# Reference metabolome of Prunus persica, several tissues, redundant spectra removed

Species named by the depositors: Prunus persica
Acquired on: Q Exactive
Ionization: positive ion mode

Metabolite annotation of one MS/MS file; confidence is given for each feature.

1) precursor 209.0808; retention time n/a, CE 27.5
strong (>30%): 91.055 [C7H7+] 106.042 [C7H6O+•] 121.065 [C8H9O+ (C3H4O3 lost)] 149.060 [C9H9O2+ (C2H4O2 lost)]
medium (5-30%): 55.019 [C3H3O+] 65.039 [C5H5+] 78.047 [C6H6+•] 93.070 [C7H9+] 95.049 [C6H7O+] 103.054 [C8H7+] 134.036 [C8H6O2+•] 137.060 [C8H9O2+ (C3H4O2 lost)] 153.091 [C9H13O2+ (C2O2 lost)] 177.054 [C10H9O3+ (CH4O lost)]
-> Composition C11H13O4+; not identified further. Estimated probability 1.00.

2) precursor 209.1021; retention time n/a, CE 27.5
strong (>30%): 85.029 [C4H5O2+]
medium (5-30%): 57.034 [C3H5O+] 61.029 [C2H5O2+] 69.034 [C4H5O+] 71.013 [C3H3O2+] 71.050 [C4H7O+] 73.029 [C3H5O2+] 81.034 [C5H5O+] 84.081 97.029 [C5H5O2+] 99.044 [C5H7O2+] 109.029 [C6H5O2+] 127.039 [C6H7O3+ (C2H10O3 lost)] 145.049 [C6H9O4+ (C2H8O2 lost)]
-> Likely formula C8H16O6 ([M+H]+, ion C8H17O6+). Likely class: Organooxygen compounds. Estimated probability 0.94.
Possible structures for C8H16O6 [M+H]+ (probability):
- Eleutheroside C, CCOC1OC(CO)C(O)C(O)C1O (0.35)
- something else (0.65)

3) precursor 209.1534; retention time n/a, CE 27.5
strong (>30%): 55.055 [C4H7+] 83.050 [C5H7O+] 83.086 [C6H11+] 151.112 [C10H15O+ (C3H6O lost)] 167.143 [C11H19O+ (C2H2O lost)] 209.154 [C13H21O2+ (precursor)]
medium (5-30%): 67.055 [C5H7+] 81.070 [C6H9+] 107.086 [C8H11+] 109.065 [C7H9O+] 109.101 [C8H13+] 111.081 [C7H11O+ (C6H10O lost)] 121.101 [C9H13+ (C4H8O2 lost)] 133.101 [C10H13+ (C3H8O2 lost)]
-> Composition C13H21O2+; not identified further. Estimated probability 1.00.

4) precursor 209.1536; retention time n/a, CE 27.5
strong (>30%): 69.034 [C4H5O+] 107.086 [C8H11+] 125.096 [C8H13O+ (C5H8O lost)] 191.143 [C13H19O+ (H2O lost)] 209.153 [C13H21O2+ (precursor)]
medium (5-30%): 81.070 [C6H9+] 83.050 [C5H7O+] 95.086 [C7H11+] 109.065 [C7H9O+] 121.101 [C9H13+ (C4H8O2 lost)] 131.086 [C10H11+ (C3H10O2 lost)] 135.080 [C9H11O+ (C4H10O lost)] 149.096 [C10H13O+ (C3H8O lost)] 173.132 [C13H17+ (2 H2O lost)]
-> Composition C13H21O2+; not identified further. Estimated probability 1.00.

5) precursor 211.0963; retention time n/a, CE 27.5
strong (>30%): 167.070 [C9H11O3+ (C2H4O lost)]
medium (5-30%): 91.055 [C7H7+] 93.070 [C7H9+] 95.050 [C6H7O+] 103.054 [C8H7+] 121.065 [C8H9O+ (C3H6O3 lost)] 123.044 [C7H7O2+ (C4H8O2 lost)] 137.059 [C8H9O2+ (C3H6O2 lost)] 149.060 [C9H9O2+ (C2H6O2 lost)] 166.062 181.086 [C10H13O3+ (CH2O lost)] 211.097 [C11H15O4+ (precursor)]
weak (<5%): 78.047 151.038 [C8H7O3+ (C3H8O lost)]
-> Composition C11H15O4+; not identified further. Estimated probability 1.00.

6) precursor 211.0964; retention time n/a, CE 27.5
strong (>30%): 167.070 [C9H11O3+ (C2H4O lost)]
medium (5-30%): 91.055 [C7H7+] 93.070 [C7H9+] 103.054 [C8H7+] 121.065 [C8H9O+ (C3H6O3 lost)] 123.044 [C7H7O2+ (C4H8O2 lost)] 149.059 [C9H9O2+ (C2H6O2 lost)] 181.085 [C10H13O3+ (CH2O lost)]
weak (<5%): 78.047 95.050 [C6H7O+] 124.052 137.059 [C8H9O2+ (C3H6O2 lost)] 151.039 [C8H7O3+ (C3H8O lost)] 166.062
-> Composition C11H15O4+; not identified further. Estimated probability 1.00.

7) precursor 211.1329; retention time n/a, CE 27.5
strong (>30%): 55.055 [C4H7+] 67.055 [C5H7+] 79.055 [C6H7+] 81.034 [C5H5O+] 81.070 [C6H9+] 83.050 [C5H7O+] 91.055 [C7H7+] 95.049 [C6H7O+] 105.070 [C8H9+] 193.122 [C12H17O2+ (H2O lost)]
medium (5-30%): 83.086 [C6H11+] 93.070 [C7H9+] 95.086 [C7H11+] 211.133 [C12H19O3+ (precursor)]
-> Composition C12H19O3+; not identified further. Estimated probability 1.00.
Possible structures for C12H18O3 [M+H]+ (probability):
- 2-furan-octanoic acid, O=C(O)CCCCCCCc1ccco1 (0.47)
- something else (0.53)

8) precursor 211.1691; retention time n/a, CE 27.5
strong (>30%): 67.055 [C5H7+] 81.070 [C6H9+] 95.086 [C7H11+] 107.086 [C8H11+] 109.101 [C8H13+] 135.117 [C10H15+ (C3H8O2 lost)]
medium (5-30%): 55.055 [C4H7+] 69.071 [C5H9+] 93.070 [C7H9+] 119.085 121.101 [C9H13+ (C4H10O2 lost)] 123.080 [C8H11O+ (C5H12O lost)] 133.101 [C10H13+ (C3H10O2 lost)] 175.148 [C13H19+ (2 H2O lost)]
-> Composition C13H23O2+; not identified further. Estimated probability 1.00.

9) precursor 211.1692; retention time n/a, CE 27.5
strong (>30%): 67.055 [C5H7+] 81.070 [C6H9+] 95.086 [C7H11+] 109.101 [C8H13+] 135.117 [C10H15+ (C3H8O2 lost)]
medium (5-30%): 55.055 [C4H7+] 69.071 [C5H9+] 83.050 [C5H7O+] 93.070 [C7H9+] 107.086 [C8H11+] 119.086 133.101 [C10H13+ (C3H10O2 lost)] 137.096 [C9H13O+ (C4H10O lost)] 193.158 [C13H21O+ (H2O lost)]
-> Composition C13H23O2+; not identified further. Estimated probability 1.00.

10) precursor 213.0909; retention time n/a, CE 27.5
strong (>30%): 91.055 [C7H7+] 119.049 [C8H7O+ (C6H6O lost)]
medium (5-30%): 95.049 [C6H7O+] 105.034 [C7H5O+] 107.049 [C7H7O+] 120.057 [C8H8O+•] 152.062 165.070 [C13H9+ (CH4O2 lost)] 167.085 [C13H11+ (CH2O2 lost)] 177.070 [C14H9+ (2 H2O lost)] 213.091 [C14H13O2+ (precursor)]
weak (<5%): 107.086 176.062 195.081 [C14H11O+ (H2O lost)]
-> Composition C14H13O2+; not identified further. Likely class: Stilbenes. Estimated probability 1.00.

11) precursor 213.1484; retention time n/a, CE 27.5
strong (>30%): 67.055 [C5H7+] 71.050 [C4H7O+] 79.055 [C6H7+] 81.070 [C6H9+] 93.070 [C7H9+] 95.086 [C7H11+] 107.086 [C8H11+] 135.117 [C10H15+ (C2H6O3 lost)]
medium (5-30%): 85.065 [C5H9O+] 91.055 [C7H7+] 131.085 [C10H11+ (C2H10O3 lost)] 133.101 [C10H13+ (C2H8O3 lost)] 159.117 [C12H15+ (3 H2O lost)] 177.127 [C12H17O+ (2 H2O lost)]
-> Composition C12H21O3+; not identified further. Estimated probability 1.00.

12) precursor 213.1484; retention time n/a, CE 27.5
strong (>30%): 67.055 [C5H7+] 79.055 [C6H7+] 81.070 [C6H9+] 93.070 [C7H9+]
medium (5-30%): 55.055 [C4H7+] 69.071 [C5H9+] 83.086 [C6H11+] 91.055 [C7H7+] 95.086 [C7H11+] 107.086 [C8H11+] 131.085 [C10H11+ (C2H10O3 lost)] 133.101 [C10H13+ (C2H8O3 lost)] 135.117 [C10H15+ (C2H6O3 lost)] 149.132 [C11H17+ (CH2O2 + H2O lost)]
-> Composition C12H21O3+; not identified further. Estimated probability 1.00.

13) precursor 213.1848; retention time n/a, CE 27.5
strong (>30%): 55.055 [C4H7+] 69.071 [C5H9+] 81.070 [C6H9+] 93.070 [C7H9+] 95.086 [C7H11+] 107.086 [C8H11+] 121.101 177.164 [C13H21+ (2 H2O lost)]
medium (5-30%): 67.055 [C5H7+] 85.065 [C5H9O+] 99.081 [C6H11O+] 109.102 [C8H13+] 135.117 [C10H15+ (C3H10O2 lost)] 137.132 [C10H17+ (C3H8O2 lost)]
-> Likely formula C13H24O2 ([M+H]+, ion C13H25O2+). Estimated probability 0.90.

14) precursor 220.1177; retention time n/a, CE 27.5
strong (>30%): 90.055 [C3H8NO2+] 220.117 [C9H18NO5+ (precursor)]
medium (5-30%): 57.071 [C4H9+] 67.055 [C5H7+] 70.029 [C3H4NO+] 72.045 [C3H6NO+] 85.065 [C5H9O+] 95.049 [C6H7O+] 98.024 [C4H4NO2+] 103.076 [C5H11O2+ from *C(O)C(C)(C)CO] 116.034 [C4H6NO3+ from *C(=O)NCCC(=O)O] 124.076 [C7H10NO+ (C2H8O4 lost)] 184.097 [C9H14NO3+ (2 H2O lost)] 202.107 [C9H16NO4+ (H2O lost)]
-> [M+H]+, C9H17NO5, CC(C)(CO)C(O)C(=O)NCCC(=O)O, pantothenic acid [level 2]

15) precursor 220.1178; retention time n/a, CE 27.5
strong (>30%): 90.055 [C3H8NO2+]
medium (5-30%): 57.071 [C4H9+] 70.029 [C3H4NO+] 72.045 [C3H6NO+] 85.065 [C5H9O+] 98.024 [C4H4NO2+] 103.076 [C5H11O2+ from *C(O)C(C)(C)CO] 116.034 [C4H6NO3+ from *C(=O)NCCC(=O)O] 124.076 [C7H10NO+ (C2H8O4 lost)] 142.086 [C7H12NO2+ (C2H6O3 lost)] 174.055 184.097 [C9H14NO3+ (2 H2O lost)] 202.107 [C9H16NO4+ (H2O lost)] 220.118 [C9H18NO5+ (precursor)]
-> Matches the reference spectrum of pantothenic acid. Formula C9H17NO5, ion [M+H]+, structure CC(C)(CO)C(O)C(=O)NCCC(=O)O.

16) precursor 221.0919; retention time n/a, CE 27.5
strong (>30%): 130.065 [C9H8N+ (C2H5NO3 lost)] 132.044 [C8H6NO+ (C3H7NO2 lost)] 157.076 [C10H9N2+ (CH2O2 + H2O lost)] 158.060 [C10H8NO+ (CH5NO2 lost)] 175.086 [C10H11N2O+ (CH2O2 lost)]
medium (5-30%): 90.055 [C3H8NO2+] 203.081 [C11H11N2O2+ (H2O lost)] 221.092 [C11H13N2O3+ (precursor)]
weak (<5%): 94.065
-> Likely formula C11H12N2O3 ([M+H]+, ion C11H13N2O3+). Likely class: Indoles and derivatives. Estimated probability 0.98.
Possible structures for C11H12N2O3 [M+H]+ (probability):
- Oxindolylalanine, NC(CC1C(=O)Nc2ccccc21)C(=O)O (0.39)
- 2-amino-3-(3-hydroxyindol-3-yl)propanoic acid, NC(CC1(O)C=Nc2ccccc21)C(=O)O (0.05)
- 2-(3-amino-2-oxo-3,4-dihydro-1H-quinolin-4-yl)acetic acid, NC1C(=O)Nc2ccccc2C1CC(=O)O (0.04)
- NC1CC2(O)C(O)c3ccccc3N2C1=O (in silico) (0.03)
- something else (0.49)

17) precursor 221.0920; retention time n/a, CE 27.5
strong (>30%): 130.065 [C9H8N+ (C2H5NO3 lost)] 132.044 [C8H6NO+ (C3H7NO2 lost)] 157.076 [C10H9N2+ (CH2O2 + H2O lost)] 158.060 [C10H8NO+ (CH5NO2 lost)] 175.086 [C10H11N2O+ (CH2O2 lost)]
medium (5-30%): 90.055 [C3H8NO2+] 203.081 [C11H11N2O2+ (H2O lost)] 221.092 [C11H13N2O3+ (precursor)]
weak (<5%): 94.065 [C6H8N+] 148.076
-> Likely formula C11H12N2O3 ([M+H]+, ion C11H13N2O3+). Likely class: Indoles and derivatives. Estimated probability 0.98.
Possible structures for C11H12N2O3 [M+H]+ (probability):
- Oxindolylalanine, NC(CC1C(=O)Nc2ccccc21)C(=O)O (0.39)
- 2-amino-3-(3-hydroxyindol-3-yl)propanoic acid, NC(CC1(O)C=Nc2ccccc21)C(=O)O (0.05)
- 2-(3-amino-2-oxo-3,4-dihydro-1H-quinolin-4-yl)acetic acid, NC1C(=O)Nc2ccccc2C1CC(=O)O (0.04)
- NC1CC2(O)C(O)c3ccccc3N2C1=O (in silico) (0.03)
- something else (0.49)

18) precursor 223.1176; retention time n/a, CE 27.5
strong (>30%): 85.029 [C4H5O2+]
medium (5-30%): 57.034 [C3H5O+] 61.029 [C2H5O2+] 69.034 [C4H5O+] 73.029 [C3H5O2+] 81.034 [C5H5O+] 97.029 [C5H5O2+] 109.029 [C6H5O2+] 127.039 [C6H7O3+ (C3H12O3 lost)] 145.049 [C6H9O4+ (C3H10O2 lost)]
weak (<5%): 71.050 91.039 [C3H7O3+] 99.044
-> Likely formula C9H18O6 ([M+H]+, ion C9H19O6+). Likely class: Organooxygen compounds. Estimated probability 0.98.
Possible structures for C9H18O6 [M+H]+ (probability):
- 2-(hydroxymethyl)-6-propan-2-yloxyoxane-3,4,5-triol, CC(C)OC1OC(CO)C(O)C(O)C1O (0.13)
- 2-(hydroxymethyl)-6-propoxyoxane-3,4,5-triol, CCCOC1OC(CO)C(O)C(O)C1O (0.06)
- something else (0.81)

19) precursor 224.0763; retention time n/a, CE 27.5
strong (>30%): 101.023 [C4H5O3+] 115.039 [C5H7O3+] 129.018 [C5H5O4+ (C2H9NO3 lost)] 157.013 [C6H5O5+ (CH9NO2 lost)] 189.039 [C7H9O6+ (H2O + NH3 lost)]
medium (5-30%): 55.019 [C3H3O+] 57.034 [C3H5O+] 58.029 71.013 [C3H3O2+] 73.029 [C3H5O2+] 87.044 [C4H7O2+] 133.049 [C5H9O4+ (C2H5NO3 lost)] 143.034 [C6H7O4+ (CH7NO3 lost)] 161.044 [C6H9O5+ (CH5NO2 lost)]
-> Likely formula C7H10O7 ([M+NH4]+, ion C7H14NO7+). Estimated probability 0.99.

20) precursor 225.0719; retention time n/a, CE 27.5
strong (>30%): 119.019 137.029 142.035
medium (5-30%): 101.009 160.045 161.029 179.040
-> No annotation.

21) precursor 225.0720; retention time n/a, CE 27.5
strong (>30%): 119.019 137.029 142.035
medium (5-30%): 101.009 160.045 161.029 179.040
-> No annotation.

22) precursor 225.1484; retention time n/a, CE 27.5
strong (>30%): 93.070 [C7H9+] 105.070 [C8H9+] 107.086 [C8H11+] 151.112 [C10H15O+ (C3H6O2 lost)] 207.138 [C13H19O2+ (H2O lost)]
medium (5-30%): 57.071 [C4H9+] 69.034 [C4H5O+] 79.055 [C6H7+] 81.070 [C6H9+] 91.055 [C7H7+] 95.086 [C7H11+] 109.065 [C7H9O+] 119.086 [C9H11+] 121.101 [C9H13+]
-> Likely formula C13H20O3 ([M+H]+, ion C13H21O3+). Estimated probability 0.88.

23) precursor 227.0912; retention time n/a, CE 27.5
strong (>30%): 167.070 [C9H11O3+ (C2H4O2 lost)]
medium (5-30%): 91.055 [C7H7+] 103.054 [C8H7+] 121.065 [C8H9O+] 123.044 [C7H7O2+] 131.049 [C9H7O+ (C2H8O4 lost)] 137.059 [C8H9O2+ (C3H6O3 lost)] 149.060 [C9H9O2+ (C2H6O3 lost)] 177.054 [C10H9O3+ (CH6O2 lost)]
weak (<5%): 78.047 93.070 95.049 159.044 [C10H7O2+ (CH8O3 lost)] 209.081 [C11H13O4+ (H2O lost)]
-> Likely formula C11H14O5 ([M+H]+, ion C11H15O5+). Estimated probability 0.97.

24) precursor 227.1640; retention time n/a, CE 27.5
strong (>30%): 95.049 [C6H7O+] 133.101 [C10H13+ (C3H10O3 lost)] 227.164 [C13H23O3+ (precursor)]
medium (5-30%): 71.050 [C4H7O+] 81.070 [C6H9+] 93.070 [C7H9+] 97.065 [C6H9O+] 99.081 [C6H11O+] 105.070 [C8H9+] 107.086 [C8H11+] 109.065 [C7H9O+] 121.101 [C9H13+] 153.091 [C9H13O2+ (C4H10O lost)] 167.070
-> Likely formula C13H22O3 ([M+H]+, ion C13H23O3+). Estimated probability 0.93.

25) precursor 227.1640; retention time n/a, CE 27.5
strong (>30%): 71.050 [C4H7O+] 93.070 [C7H9+] 95.049 [C6H7O+] 97.065 [C6H9O+] 107.086 [C8H11+] 109.065 [C7H9O+] 121.101 [C9H13+] 133.101 [C10H13+ (C3H10O3 lost)]
medium (5-30%): 69.070 [C5H9+] 81.070 [C6H9+] 95.086 [C7H11+] 99.044 [C5H7O2+] 105.070 [C8H9+] 227.163 [C13H23O3+ (precursor)]
-> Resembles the [M+H]+ spectrum of Walleminone (C=C1CC(O)C(O)C(C)C(=O)CC2C1CC2(C)C, m/z 253.1798); the precursor differs by -C2H2. (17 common, 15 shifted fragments) Likely C13H22O3, observed as [M+H]+. The formula is firmer than the structure.

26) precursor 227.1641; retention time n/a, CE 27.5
strong (>30%): 95.049 [C6H7O+] 227.164 [C13H23O3+ (precursor)]
medium (5-30%): 71.050 [C4H7O+] 81.070 [C6H9+] 93.070 [C7H9+] 97.065 [C6H9O+] 99.081 [C6H11O+] 105.070 [C8H9+] 107.086 [C8H11+] 109.065 [C7H9O+] 121.101 [C9H13+] 133.101 [C10H13+ (C3H10O3 lost)] 153.091 [C9H13O2+ (C4H10O lost)] 209.154 [C13H21O2+ (H2O lost)]
-> Likely formula C13H22O3 ([M+H]+, ion C13H23O3+). Estimated probability 0.93.

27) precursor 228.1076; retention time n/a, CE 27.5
strong (>30%): 57.034 [C3H5O+] 69.034 [C4H5O+] 73.029 [C3H5O2+] 85.029 [C4H5O2+] 97.029 [C5H5O2+] 111.044 [C6H7O2+] 115.039 [C5H7O3+] 133.049 [C5H9O4+ (C2H9NO3 lost)] 139.039 [C7H7O3+ (H11NO4 lost)] 179.055 [C6H11O6+ (CH7NO lost)] 193.070 [C7H13O6+ (H2O + NH3 lost)]
medium (5-30%): 55.019 [C3H3O+] 81.034 [C5H5O+] 87.045 [C4H7O2+]
-> Likely formula C7H14O7 ([M+NH4]+, ion C7H18NO7+). Estimated probability 1.00.

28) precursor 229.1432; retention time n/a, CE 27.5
strong (>30%): 67.055 [C5H7+] 81.070 [C6H9+] 105.070 [C8H9+] 119.086 [C9H11+] 123.117 [C9H15+] 147.117 [C11H15+ (CH6O4 lost)]
medium (5-30%): 55.055 [C4H7+] 69.071 [C5H9+] 79.055 [C6H7+] 91.055 [C7H7+] 95.086 [C7H11+] 107.086 [C8H11+] 121.101 [C9H13+] 165.127 [C11H17O+ (CH2O2 + H2O lost)]
-> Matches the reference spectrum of FA 12:2;O2: C12H20O4, ion [M+H]+. (fatty acid)

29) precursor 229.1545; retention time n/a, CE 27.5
strong (>30%): 70.066 [C4H8N+] 142.086 [C7H12NO2+ (C4H9NO lost)] 229.154 [C11H21N2O3+ (precursor)]
medium (5-30%): 58.066 [C3H8N+] 60.082 [C3H10N+] 114.055 [C5H8NO2+]
weak (<5%): 59.074 68.050 95.061 [C5H7N2+] 96.081 [C6H10N+] 114.091 [C6H12NO+] 119.019 124.076 [C7H10NO+] 170.081
-> Composition C11H21N2O3+; not identified further. Likely class: Carboxylic acids and derivatives. Estimated probability 1.00.
Possible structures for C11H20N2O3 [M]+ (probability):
- Tmap, CC(C(=O)N1CCCC1C(=O)[O-])[N+](C)(C)C (0.30)
- something else (0.70)

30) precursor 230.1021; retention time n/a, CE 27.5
strong (>30%): 98.060 [C5H8NO+]
medium (5-30%): 55.019 [C3H3O+] 61.029 [C2H5O2+] 70.066 [C4H8N+] 73.029 [C3H5O2+] 84.081 [C5H10N+] 85.029 [C4H5O2+] 112.076 [C6H10NO+] 140.070 [C7H10NO2+ (C3H6O3 lost)] 152.071 [C8H10NO2+ (C2H6O3 lost)] 230.102 [C10H16NO5+ (precursor)]
weak (<5%): 84.045 [C4H6NO+] 97.029 [C5H5O2+] 110.060 [C6H8NO+]
-> Best ion formula, uncertain: C10H16NO5+. Estimated probability 0.82.

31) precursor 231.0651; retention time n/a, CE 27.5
strong (>30%): 105.034 [C7H5O+]
medium (5-30%): 81.034 [C5H5O+] 95.049 [C6H7O+] 109.029 [C6H5O2+] 231.065 [C13H11O4+ (precursor)]
weak (<5%): 53.039 [C4H5+]
-> Likely formula C13H10O4 ([M+H]+, ion C13H11O4+). Estimated probability 0.72.
Possible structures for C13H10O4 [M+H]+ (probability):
- (4-oxopyran-2-yl)methyl benzoate, O=C(OCc1cc(=O)cco1)c1ccccc1 (0.06)
- (5-formylfuran-2-yl)methyl benzoate, O=Cc1ccc(COC(=O)c2ccccc2)o1 (0.05)
- something else (0.89)

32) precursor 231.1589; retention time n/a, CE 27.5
strong (>30%): 67.055 [C5H7+] 71.050 [C4H7O+] 79.055 [C6H7+] 81.070 [C6H9+] 85.065 [C5H9O+] 91.054 [C7H7+] 93.070 [C7H9+] 95.086 [C7H11+] 107.086 [C8H11+] 131.085 [C10H11+] 135.117 [C10H15+ (C2H8O4 lost)] 159.117 [C12H15+ (H8O4 lost)] 177.127 [C12H17O+ (3 H2O lost)] 195.138 [C12H19O2+ (2 H2O lost)]
-> Likely formula C12H22O4 ([M+H]+, ion C12H23O4+). Estimated probability 0.83.
Possible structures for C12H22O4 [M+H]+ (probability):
- Dodecanedioic acid, O=C(O)CCCCCCCCCCC(=O)O (0.26)
- something else (0.74)

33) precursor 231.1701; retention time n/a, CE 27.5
strong (>30%): 72.081 [C4H10N+]
medium (5-30%): 55.055 [C4H7+] 86.097 [C5H12N+]
weak (<5%): 231.170 [C11H23N2O3+ (precursor)]
-> Likely formula C11H22N2O3 ([M+H]+, ion C11H23N2O3+). Likely class: Carboxylic acids and derivatives. Estimated probability 1.00.
Possible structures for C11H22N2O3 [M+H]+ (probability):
- Valylleucine, CC(C)CC(NC(=O)C(N)C(C)C)C(=O)O (0.08)
- ValylIsoleucine, CCC(C)C(NC(=O)C(N)C(C)C)C(=O)O (0.05)
- something else (0.87)
